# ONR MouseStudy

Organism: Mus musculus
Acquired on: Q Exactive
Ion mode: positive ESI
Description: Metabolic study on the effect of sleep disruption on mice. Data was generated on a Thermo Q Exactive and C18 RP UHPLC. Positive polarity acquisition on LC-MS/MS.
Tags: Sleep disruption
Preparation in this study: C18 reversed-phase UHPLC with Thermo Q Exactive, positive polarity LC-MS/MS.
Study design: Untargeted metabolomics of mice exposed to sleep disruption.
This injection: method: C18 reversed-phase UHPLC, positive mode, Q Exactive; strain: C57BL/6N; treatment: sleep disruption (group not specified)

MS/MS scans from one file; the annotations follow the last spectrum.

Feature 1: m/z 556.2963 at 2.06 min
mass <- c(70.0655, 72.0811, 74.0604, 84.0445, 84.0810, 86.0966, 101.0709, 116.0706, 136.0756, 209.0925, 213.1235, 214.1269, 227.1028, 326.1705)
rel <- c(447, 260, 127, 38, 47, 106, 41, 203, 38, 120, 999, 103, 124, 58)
assignment <- c("C4H8N+", "C4H10N+", "C3H8NO+", NA, "C5H10N+", "C5H12N+", "C4H9N2O+", "C5H10NO2+", NA, "C10H13N2O3+", "C10H17N2O3+", NA, "C10H15N2O4+", "C15H24N3O5+")
Feature 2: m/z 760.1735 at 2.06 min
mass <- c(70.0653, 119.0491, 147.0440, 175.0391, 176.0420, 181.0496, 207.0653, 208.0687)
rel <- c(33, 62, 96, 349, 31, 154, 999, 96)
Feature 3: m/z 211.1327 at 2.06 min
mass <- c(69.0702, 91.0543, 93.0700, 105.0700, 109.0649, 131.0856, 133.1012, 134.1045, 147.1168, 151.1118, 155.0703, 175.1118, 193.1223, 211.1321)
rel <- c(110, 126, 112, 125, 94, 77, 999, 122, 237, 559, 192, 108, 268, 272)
assignment <- c("C5H9+ (piece *CC=CCC)", "C7H7+", "C7H9+", "C8H9+", "C7H9O+", "C10H11+ (C2H8O3 lost)", "C10H13+ (C2H6O3 lost)", NA, "C11H15+ (CH2O2 + H2O lost)", "C10H15O+ (piece *C1CCC(=O)C1CC=CCC)", "C8H11O3+ (piece *CC1C(=O)CCC1CC(=O)O)", "C12H15O+ (2 H2O lost)", "C12H17O2+ (H2O lost)", "C12H19O3+ precursor")
Feature 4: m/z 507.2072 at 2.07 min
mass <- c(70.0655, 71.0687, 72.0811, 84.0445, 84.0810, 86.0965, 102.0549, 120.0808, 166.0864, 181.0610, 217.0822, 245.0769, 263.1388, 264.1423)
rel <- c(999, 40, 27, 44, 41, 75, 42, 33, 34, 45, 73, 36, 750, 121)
assignment <- c("C4H8N+", NA, NA, "C4H6NO+", "C5H10N+", "C5H12N+", "C4H8NO2+", NA, NA, "C8H9N2O3+", "C8H13N2O5+", NA, "C14H19N2O3+", NA)
Feature 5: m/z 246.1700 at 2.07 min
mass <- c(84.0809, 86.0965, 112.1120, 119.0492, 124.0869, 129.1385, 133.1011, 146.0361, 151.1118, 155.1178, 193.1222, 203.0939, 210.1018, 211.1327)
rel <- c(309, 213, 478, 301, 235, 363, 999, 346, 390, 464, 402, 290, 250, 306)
assignment <- c(NA, NA, NA, "C8H7O+", NA, NA, "C10H13+", NA, "C10H15O+ (C2H9NO3 lost)", NA, "C12H17O2+ (2 H2O + NH3 lost)", NA, NA, "C12H19O3+ (H2O + NH3 lost)")

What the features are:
1 (556.2963): Ion C25H42N5O9+, likely [M+H]+ of C25H41N5O9; structure open. Class: Polypeptides.
Structure candidates for C25H41N5O9 [M+H]+, most likely first: CC(=O)NC(C(=O)NC(C(=O)NC(C(=O)N1CCCC1C(=O)N1CCCC1C(=O)O)C(C)C)C(C)O)C(C)O (in silico), p=20%; something else, p=80%
2 (760.1735): No annotation.
3 (211.1327): Level 2: Jasmonic acid | C12H18O3 | [M+H]+ | CCC=CCC1C(=O)CCC1CC(=O)O Possibly an in-source product of 5.
4 (507.2072): Composition C23H31N4O9+; not identified further. Class: Polypeptides.
5 (246.1700): Composition C12H24NO4+; not identified further.
